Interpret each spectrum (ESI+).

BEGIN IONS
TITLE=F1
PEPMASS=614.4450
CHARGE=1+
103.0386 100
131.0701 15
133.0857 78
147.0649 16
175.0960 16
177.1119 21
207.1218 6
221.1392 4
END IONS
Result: Ion C30H64NO11+, likely [M+NH4]+ of C30H60O11; structure open. (p = 0.99). It comes off at 722 s.
Structure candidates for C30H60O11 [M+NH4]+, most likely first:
- 0.23 CCCCCCCCCCCCOCCOCCOCCOCCOCCOCCOCCOCCOCC(=O)O
- 0.19 CCCCCCCCOCCOCCOCCOCCOCCOCCOCCOCCOCC(=O)OC(C)(C)C
- 0.58 none of these
Assigned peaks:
- m/z 221.1392 C10H21O5+
- m/z 207.1218 C9H19O5+
- m/z 177.1119 C8H17O4+
- m/z 175.0960 C8H15O4+
- m/z 147.0649 C6H11O4+
- m/z 133.0857 C6H13O3+
- m/z 131.0701 C6H11O3+
- m/z 103.0386 C4H7O3+

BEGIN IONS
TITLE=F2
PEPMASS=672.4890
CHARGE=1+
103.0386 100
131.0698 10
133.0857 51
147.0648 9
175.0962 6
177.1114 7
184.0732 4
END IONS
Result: Ion C33H70NO12+, likely [M+NH4]+ of C33H66O12; structure open. Class: Carboxylic acids and derivatives. (p = 0.97). It comes off at 843 s.
Structure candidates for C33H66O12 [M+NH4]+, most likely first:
- 0.18 CCCCCCCCCCCCCOCCOCCOCCOCCOCCOCCOCCOCCOCCOCC(=O)O
- 0.04 CCCCCCCCCCCCCOC(=O)COCCOCCOCCOCCOCCOCCOCCOCCOCCO (in silico)
- 0.78 none of these
Assigned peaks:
- m/z 177.1114 C8H17O4+
- m/z 175.0962 C8H15O4+
- m/z 147.0648 C6H11O4+
- m/z 133.0857 C6H13O3+
- m/z 131.0698 C6H11O3+
- m/z 103.0386 C4H7O3+

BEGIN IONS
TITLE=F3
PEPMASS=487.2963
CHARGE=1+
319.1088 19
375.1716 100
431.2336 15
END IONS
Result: Ion C29H44O4P+, likely [M+H]+ of C29H43O4P; structure open. Class: Organic phosphoric acids and derivatives. (p = 0.94). It comes off at 915 s.
Structure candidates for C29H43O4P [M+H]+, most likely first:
- 0.33 CC(C)(C)c1cc2c(c(C(C)(C)C)c1)OP(=O)(O)Oc1c(cc(C(C)(C)C)cc1C(C)(C)C)C2
- 0.04 CC(C)(C)c1ccc2c(C(C)(C)C)c1Cc1c(C(C)(C)C)ccc(c1C(C)(C)C)OP(=O)(O)O2
- 0.04 COP1(=O)Oc2c(cc(C(C)(C)C)cc2C(C)(C)C)-c2cc(C(C)(C)C)cc(C(C)(C)C)c2O1
- 0.04 CC(C)(C)c1cc2c(c(C(C)(C)C)c1)Cc1c(cc(C(C)(C)C)cc1C(C)(C)C)OP(=O)(O)O2
- 0.55 none of these
Assigned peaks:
- m/z 431.2336 C25H36O4P+ (loss of C4H8)
- m/z 375.1716 C21H28O4P+
- m/z 319.1088 C17H20O4P+

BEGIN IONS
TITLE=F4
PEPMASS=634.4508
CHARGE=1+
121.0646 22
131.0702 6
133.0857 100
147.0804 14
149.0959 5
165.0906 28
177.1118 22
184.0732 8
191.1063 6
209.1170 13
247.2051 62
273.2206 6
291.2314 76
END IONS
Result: [M+NH4]+ of C33H60O10: Nonoxynol-9, CCCCCCCCCc1ccc(OCCOCCOCCOCCOCCOCCOCCOCCOCCO)cc1, or an isomer much like it. (p = 0.96). It comes off at 944 s.
Structure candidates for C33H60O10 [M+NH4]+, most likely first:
- 0.46 Nonoxynol-9, CCCCCCCCCc1ccc(OCCOCCOCCOCCOCCOCCOCCOCCOCCO)cc1
- 0.07 CCC(C)CCC(CC)c1ccc(OCCOCCOCCOCCOCCOCCOCCOCCOCCO)cc1
- 0.06 CCC(C)CC(C)(CC)c1ccc(OCCOCCOCCOCCOCCOCCOCCOCCOCCO)cc1
- 0.05 CCCCCCC(C)(C)c1ccc(OCCOCCOCCOCCOCCOCCOCCOCCOCCO)cc1
- 0.36 none of these
Assigned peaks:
- m/z 291.2314 C19H31O2+
- m/z 273.2206 C19H29O+
- m/z 247.2051 C17H27O+
- m/z 209.1170 C12H17O3+
- m/z 191.1063 C12H15O2+
- m/z 177.1118 C8H17O4+
- m/z 165.0906 C10H13O2+
- m/z 149.0959 C10H13O+
- m/z 147.0804 C10H11O+
- m/z 133.0857 C6H13O3+
- m/z 131.0702 C6H11O3+
- m/z 121.0646 C8H9O+

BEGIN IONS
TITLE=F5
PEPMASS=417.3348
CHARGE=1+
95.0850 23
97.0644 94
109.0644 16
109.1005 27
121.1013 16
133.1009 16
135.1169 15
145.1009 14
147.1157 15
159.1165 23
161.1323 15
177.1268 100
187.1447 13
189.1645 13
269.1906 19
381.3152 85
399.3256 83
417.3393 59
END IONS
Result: Ion C27H45O3+, likely [M+H]+ of C27H44O3; structure open. Class: Steroids and steroid derivatives. (p = 0.79). It comes off at 952 s.
Structure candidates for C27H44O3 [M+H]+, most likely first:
- 0.25 7alpha,26-dihydroxycholest-4-en-3-one, CC(CO)CCCC(C)C1CCC2C3C(O)CC4=CC(=O)CCC4(C)C3CCC12C
- 0.05 7alpha,25-dihydroxy-4-cholesten-3-one, CC(CCCC(C)(C)O)C1CCC2C3C(O)CC4=CC(=O)CCC4(C)C3CCC12C
- 0.04 CC12CCC(=O)C=C1CC(CCCCCCCO)C1C2CCC2(C)C1CCC2(C)O
- 0.03 7alpha,24-dihydroxycholest-4-en-3-one, CC(C)C(O)CCC(C)C1CCC2C3C(O)CC4=CC(=O)CCC4(C)C3CCC12C
- 0.63 none of these
Assigned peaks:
- m/z 417.3393 precursor
- m/z 399.3256 C27H43O2+ (loss of H2O)
- m/z 381.3152 C27H41O+ (loss of 2 H2O)
- m/z 189.1645 C14H21+
- m/z 177.1268 C12H17O+
- m/z 161.1323 C12H17+
- m/z 159.1165 C12H15+
- m/z 147.1157 C11H15+
- m/z 145.1009 C11H13+
- m/z 135.1169 C10H15+
- m/z 133.1009 C10H13+
- m/z 121.1013 C9H13+
- m/z 109.1005 C8H13+
- m/z 109.0644 C7H9O+
- m/z 97.0644 C6H9O+
- m/z 95.0850 C7H11+

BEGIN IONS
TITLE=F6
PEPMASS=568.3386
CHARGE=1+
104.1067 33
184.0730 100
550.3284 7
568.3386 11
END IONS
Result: lysophosphatidylcholine; LPC 22:6; C30H50NO7P; [M+H]+. It comes off at 955 s.
Assigned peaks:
- m/z 568.3386 precursor
- m/z 550.3284 C30H49NO6P+ (loss of H2O)
- m/z 184.0730 C5H15NO4P+
- m/z 104.1067 C5H14NO+

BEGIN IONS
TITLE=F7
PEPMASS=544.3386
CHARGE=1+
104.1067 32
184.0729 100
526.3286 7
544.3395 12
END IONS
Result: LPC 20:4, C28H50NO7P, [M+H]+; lysophosphatidylcholine by its class-specific fragments. It comes off at 982 s.
Assigned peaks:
- m/z 544.3395 precursor
- m/z 526.3286 C28H49NO6P+ (loss of H2O)
- m/z 184.0729 C5H15NO4P+
- m/z 104.1067 C5H14NO+

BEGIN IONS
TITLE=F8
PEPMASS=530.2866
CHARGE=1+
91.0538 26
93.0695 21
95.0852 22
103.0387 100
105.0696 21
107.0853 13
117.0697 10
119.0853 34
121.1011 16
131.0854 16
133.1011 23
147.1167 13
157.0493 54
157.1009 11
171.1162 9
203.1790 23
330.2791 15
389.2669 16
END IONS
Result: Ion C26H45NO8P+, likely [M+H]+ of C26H44NO8P; structure open. (p = 0.98). It comes off at 1004 s.
Structure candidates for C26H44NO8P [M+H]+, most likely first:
- 0.07 CCCCCC=CCC=CCC=CCC=CCCCC(=O)OCC(COP(=O)(O)OCCN)OC=O (in silico)
- 0.06 CCCCCC=CCC=CCC=CCC=CCCCC(=O)OC(COC=O)COP(=O)(O)OCCN (in silico)
- 0.87 none of these
Assigned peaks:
- m/z 389.2669 C24H37O4+
- m/z 330.2791 C22H36NO+
- m/z 203.1790 C15H23+
- m/z 171.1162 C13H15+
- m/z 157.1009 C12H13+
- m/z 157.0493 C7H9O4+
- m/z 147.1167 C11H15+
- m/z 133.1011 C10H13+
- m/z 131.0854 C10H11+
- m/z 121.1011 C9H13+
- m/z 119.0853 C9H11+
- m/z 117.0697 C9H9+
- m/z 107.0853 C8H11+
- m/z 105.0696 C8H9+
- m/z 103.0387 C4H7O3+
- m/z 95.0852 C7H11+
- m/z 93.0695 C7H9+
- m/z 91.0538 C7H7+

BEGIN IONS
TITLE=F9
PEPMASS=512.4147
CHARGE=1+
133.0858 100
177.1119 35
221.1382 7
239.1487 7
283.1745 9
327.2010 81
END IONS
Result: Ion C26H58NO8+, likely [M+NH4]+ of C26H54O8; structure open. (p = 0.96). It comes off at 1058 s.
Structure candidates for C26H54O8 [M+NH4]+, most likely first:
- 0.38 Dodecylheptaglycol, CCCCCCCCCCCCOCCOCCOCCOCCOCCOCCOCCO
- 0.04 CCCCCCCCCCC(C)OCCOCCOCCOCCOCCOCCOCCO (in silico)
- 0.04 CCCCCCCC(CCCC)OCCOCCOCCOCCOCCOCCOCCO
- 0.54 none of these
Assigned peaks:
- m/z 327.2010 C14H31O8+
- m/z 283.1745 C12H27O7+
- m/z 239.1487 C10H23O6+
- m/z 221.1382 C10H21O5+
- m/z 177.1119 C8H17O4+
- m/z 133.0858 C6H13O3+

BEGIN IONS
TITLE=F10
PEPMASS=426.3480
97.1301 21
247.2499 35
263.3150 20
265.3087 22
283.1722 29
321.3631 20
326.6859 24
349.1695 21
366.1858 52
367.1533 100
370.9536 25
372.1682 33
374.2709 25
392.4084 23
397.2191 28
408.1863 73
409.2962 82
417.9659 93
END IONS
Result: Unassigned. It comes off at 1061 s.

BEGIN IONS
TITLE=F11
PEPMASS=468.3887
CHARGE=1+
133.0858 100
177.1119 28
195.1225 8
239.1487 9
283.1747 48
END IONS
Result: Ion C24H54NO7+, likely [M+NH4]+ of C24H50O7; structure open. Class: Organooxygen compounds. (p = 0.96). It comes off at 1083 s.
Structure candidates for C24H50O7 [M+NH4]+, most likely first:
- 0.30 Hexaethylene glycol monododecyl ether, CCCCCCCCCCCCOCCOCCOCCOCCOCCOCCO
- 0.07 CCCCCCCCCCC(C)OCCOCCOCCOCCOCCOCCO (in silico)
- 0.07 CC(C)CC(C)CC(CC(C)C)OCCOCCOCCOCCOCCOCCO
- 0.56 none of these
Assigned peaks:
- m/z 283.1747 C12H27O7+
- m/z 239.1487 C10H23O6+
- m/z 195.1225 C8H19O5+

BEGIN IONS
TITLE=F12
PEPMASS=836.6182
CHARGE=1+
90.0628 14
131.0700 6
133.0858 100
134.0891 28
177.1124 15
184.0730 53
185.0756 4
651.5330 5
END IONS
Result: Fragments are those of a phosphatidylcholine. Mass fits PC 40:5, C48H86NO8P, as [M+H]+. It comes off at 1095 s.
Assigned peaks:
- m/z 184.0730 C5H15NO4P+
- m/z 131.0700 C6H11O3+

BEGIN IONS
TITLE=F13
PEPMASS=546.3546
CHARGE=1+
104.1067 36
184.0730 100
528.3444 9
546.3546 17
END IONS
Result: Lipid: LPC 20:3 (C28H52NO7P, [M+H]+). It comes off at 1107 s.
Assigned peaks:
- m/z 546.3546 precursor
- m/z 528.3444 C28H51NO6P+ (loss of H2O)
- m/z 184.0730 C5H15NO4P+
- m/z 104.1067 C5H14NO+

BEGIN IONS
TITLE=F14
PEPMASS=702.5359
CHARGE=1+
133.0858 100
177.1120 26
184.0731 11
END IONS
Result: Ion C35H76NO12+, likely [M+NH4]+ of C35H72O12; structure open. Class: Organooxygen compounds. (p = 0.96). It comes off at 1116 s.
Structure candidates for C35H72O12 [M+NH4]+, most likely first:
- 0.23 CCCCCCCCCCCCCOCCOCCOCCOCCOCCOCCOCCOCCOCCOCCOCCO
- 0.11 CC(C)CCCCCCCCCCOCCOCCOCCOCCOCCOCCOCCOCCOCCOCCOCCO
- 0.66 none of these
Assigned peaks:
- m/z 184.0731 C9H12O4+•
- m/z 177.1120 C8H17O4+
- m/z 133.0858 C6H13O3+

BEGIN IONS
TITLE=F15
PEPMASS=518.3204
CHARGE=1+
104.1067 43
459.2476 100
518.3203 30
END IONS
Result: Lipid LPC 16:0 (C24H50NO7P, [M+Na]+); chains and positions are not fixed. (p = 0.96). It comes off at 1142 s.
Assigned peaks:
- m/z 518.3203 precursor
- m/z 459.2476 C21H41NaO7P+ (loss of C3H9N)
- m/z 104.1067 C5H14NO+

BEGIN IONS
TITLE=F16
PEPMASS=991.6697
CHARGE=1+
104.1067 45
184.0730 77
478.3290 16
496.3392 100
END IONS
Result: The ion is C48H101N2O14P2+. (p = 0.99). It comes off at 1144 s.
Assigned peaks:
- m/z 184.0730 C5H15NO4P+
- m/z 104.1067 C5H14NO+

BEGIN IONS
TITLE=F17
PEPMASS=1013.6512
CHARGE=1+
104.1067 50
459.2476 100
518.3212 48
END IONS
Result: The ion is C48H100N2NaO14P2+. (p = 0.99). It comes off at 1145 s.
Assigned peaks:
- m/z 104.1067 C5H14NO+

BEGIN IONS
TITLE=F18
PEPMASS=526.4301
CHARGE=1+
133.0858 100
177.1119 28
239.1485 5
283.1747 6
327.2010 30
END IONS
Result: Ion C27H60NO8+, likely [M+NH4]+ of C27H56O8; structure open. (p = 0.98). It comes off at 1194 s.
Structure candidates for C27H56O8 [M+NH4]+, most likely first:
- 0.17 CCCCCCCCCCCCCOCCOCCOCCOCCOCCOCCOCCO
- 0.09 CCCCCCCCCCCC(C)OCCOCCOCCOCCOCCOCCOCCO (in silico)
- 0.74 none of these
Assigned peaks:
- m/z 327.2010 C14H31O8+
- m/z 283.1747 C12H27O7+
- m/z 239.1485 C10H23O6+

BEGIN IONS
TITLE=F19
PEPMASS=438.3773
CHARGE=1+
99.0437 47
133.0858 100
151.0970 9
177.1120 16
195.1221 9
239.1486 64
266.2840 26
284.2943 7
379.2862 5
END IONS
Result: Ion C23H52NO6+, likely [M+NH4]+ of C23H48O6; structure open. (p = 0.94). It comes off at 1244 s.
Structure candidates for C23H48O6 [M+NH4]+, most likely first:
- 0.14 CCCCCCCCCCCC(C)OCCOCCOCCOCCOCCO (in silico)
- 0.10 2-[2-[2-[2-(2-tridecoxyethoxy)ethoxy]ethoxy]ethoxy]ethanol, CCCCCCCCCCCCCOCCOCCOCCOCCOCCO
- 0.76 none of these
Assigned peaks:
- m/z 239.1486 C10H23O6+
- m/z 195.1221 C8H19O5+
- m/z 151.0970 C6H15O4+
- m/z 99.0437 C5H7O2+

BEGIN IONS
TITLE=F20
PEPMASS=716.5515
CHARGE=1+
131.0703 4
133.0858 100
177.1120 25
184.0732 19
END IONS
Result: Ion C36H78NO12+, likely [M+NH4]+ of C36H74O12; structure open. Class: Organooxygen compounds. (p = 0.97). It comes off at 1249 s.
Structure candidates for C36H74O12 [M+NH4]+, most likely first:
- 0.52 CCCCCCCCCCCCCCOCCOCCOCCOCCOCCOCCOCCOCCOCCOCCOCCO
- 0.48 none of these
Assigned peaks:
- m/z 184.0732 C9H12O4+•
- m/z 177.1120 C8H17O4+
- m/z 133.0858 C6H13O3+
- m/z 131.0703 C6H11O3+

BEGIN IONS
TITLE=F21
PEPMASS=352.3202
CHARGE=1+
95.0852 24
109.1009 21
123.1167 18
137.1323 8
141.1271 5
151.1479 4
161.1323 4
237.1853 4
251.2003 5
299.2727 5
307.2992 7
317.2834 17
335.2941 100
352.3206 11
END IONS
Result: The ion is C22H42NO2+. (p = 0.99). It comes off at 1252 s.
Assigned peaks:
- m/z 352.3206 precursor
- m/z 335.2941 C22H39O2+ (loss of NH3)
- m/z 317.2834 C22H37O+ (loss of H2O + NH3)
- m/z 307.2992 C21H39O+ (loss of CH3NO)
- m/z 299.2727 C22H35+ (loss of 2 H2O + NH3)
- m/z 251.2003 C16H27O2+
- m/z 237.1853 C15H25O2+
- m/z 161.1323 C12H17+
- m/z 151.1479 C11H19+
- m/z 141.1271 C9H17O+
- m/z 137.1323 C10H17+
- m/z 123.1167 C9H15+
- m/z 109.1009 C8H13+
- m/z 95.0852 C7H11+

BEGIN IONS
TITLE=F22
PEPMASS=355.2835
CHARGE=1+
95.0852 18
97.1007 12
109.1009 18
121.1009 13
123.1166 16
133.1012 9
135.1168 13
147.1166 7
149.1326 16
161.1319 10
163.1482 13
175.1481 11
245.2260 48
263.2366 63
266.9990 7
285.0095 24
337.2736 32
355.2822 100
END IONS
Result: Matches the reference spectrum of MG 18:2: C21H38O4, ion [M+H]+. It comes off at 1290 s.
Assigned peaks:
- m/z 355.2822 precursor
- m/z 337.2736 C21H37O3+ (loss of H2O)
- m/z 263.2366 C18H31O+ (loss of C3H8O3)
- m/z 245.2260 C18H29+
- m/z 175.1481 C13H19+
- m/z 163.1482 C12H19+
- m/z 161.1319 C12H17+
- m/z 149.1326 C11H17+
- m/z 147.1166 C11H15+
- m/z 135.1168 C10H15+
- m/z 133.1012 C10H13+
- m/z 123.1166 C9H15+
- m/z 121.1009 C9H13+
- m/z 109.1009 C8H13+
- m/z 97.1007 C7H13+
- m/z 95.0852 C7H11+

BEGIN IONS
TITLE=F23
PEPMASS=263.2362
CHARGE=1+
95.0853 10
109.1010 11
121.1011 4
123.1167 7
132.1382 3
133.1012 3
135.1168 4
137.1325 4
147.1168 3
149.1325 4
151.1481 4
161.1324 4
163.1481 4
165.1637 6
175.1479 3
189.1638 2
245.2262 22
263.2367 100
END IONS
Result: The ion is C18H31O+. May be an in-source fragment. (p = 1.00) Possibly an in-source product of F22. It comes off at 1292 s.
Assigned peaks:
- m/z 263.2367 precursor
- m/z 245.2262 C18H29+ (loss of H2O)
- m/z 189.1638 C14H21+ (loss of C4H10O)
- m/z 175.1479 C13H19+ (loss of C5H12O)
- m/z 165.1637 C12H21+ (loss of C6H10O)
- m/z 163.1481 C12H19+
- m/z 161.1324 C12H17+
- m/z 151.1481 C11H19+
- m/z 149.1325 C11H17+
- m/z 147.1168 C11H15+
- m/z 137.1325 C10H17+
- m/z 135.1168 C10H15+
- m/z 133.1012 C10H13+
- m/z 123.1167 C9H15+
- m/z 121.1011 C9H13+
- m/z 109.1010 C8H13+
- m/z 95.0853 C7H11+

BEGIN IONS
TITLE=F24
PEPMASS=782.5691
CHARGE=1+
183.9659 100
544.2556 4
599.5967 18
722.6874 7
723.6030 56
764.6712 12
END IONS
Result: No confident match or formula. It comes off at 1340 s.

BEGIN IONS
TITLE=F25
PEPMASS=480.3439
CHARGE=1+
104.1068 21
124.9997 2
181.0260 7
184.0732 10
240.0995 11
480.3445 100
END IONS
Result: The ion is C24H51NO6P+. (p = 1.00). It comes off at 1341 s.
Assigned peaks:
- m/z 480.3445 precursor
- m/z 240.0995 C8H19NO5P+
- m/z 184.0732 C5H15NO4P+
- m/z 181.0260 C5H10O5P+
- m/z 124.9997 C2H6O4P+
- m/z 104.1068 C5H14NO+

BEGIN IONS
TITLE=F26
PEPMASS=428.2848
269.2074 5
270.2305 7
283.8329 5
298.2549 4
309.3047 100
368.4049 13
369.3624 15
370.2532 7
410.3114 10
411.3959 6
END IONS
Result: Unassigned. It comes off at 1349 s.

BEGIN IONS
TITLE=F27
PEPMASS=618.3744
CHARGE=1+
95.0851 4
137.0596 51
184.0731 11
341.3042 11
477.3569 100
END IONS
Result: The ion is C31H57NO9P+. Class: Glycerophospholipids. (p = 0.96). It comes off at 1427 s.
Assigned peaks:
- m/z 477.3569 C29H49O5+
- m/z 341.3042 C21H41O3+
- m/z 184.0731 C5H15NO4P+
- m/z 137.0596 C8H9O2+
- m/z 95.0851 C7H11+

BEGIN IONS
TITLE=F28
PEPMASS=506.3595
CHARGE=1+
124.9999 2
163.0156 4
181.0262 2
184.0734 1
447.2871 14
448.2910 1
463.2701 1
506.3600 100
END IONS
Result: C26H52NO6P, seen as [M+H]+: LPC O-18:2. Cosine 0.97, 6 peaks. It comes off at 1449 s.
Assigned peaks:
- m/z 506.3600 precursor
- m/z 447.2871 C23H44O6P+ (loss of C3H9N)
- m/z 184.0734 C5H15NO4P+
- m/z 181.0262 C5H10O5P+
- m/z 163.0156 C5H8O4P+
- m/z 124.9999 C2H6O4P+

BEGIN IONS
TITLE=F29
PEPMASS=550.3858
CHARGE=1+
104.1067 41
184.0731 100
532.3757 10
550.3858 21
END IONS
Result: Fragments are those of a lysophosphatidylcholine. Mass fits LPC 20:1, C28H56NO7P, as [M+H]+. It comes off at 1469 s.
Assigned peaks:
- m/z 550.3858 precursor
- m/z 532.3757 C28H55NO6P+ (loss of H2O)
- m/z 184.0731 C5H15NO4P+
- m/z 104.1067 C5H14NO+

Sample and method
Organism or sample type: Papio anubis
Mass spectrometer: LTQ Orbitrap Velos (Thermo Scientific)
Material: fetal cardiac tissue
Title: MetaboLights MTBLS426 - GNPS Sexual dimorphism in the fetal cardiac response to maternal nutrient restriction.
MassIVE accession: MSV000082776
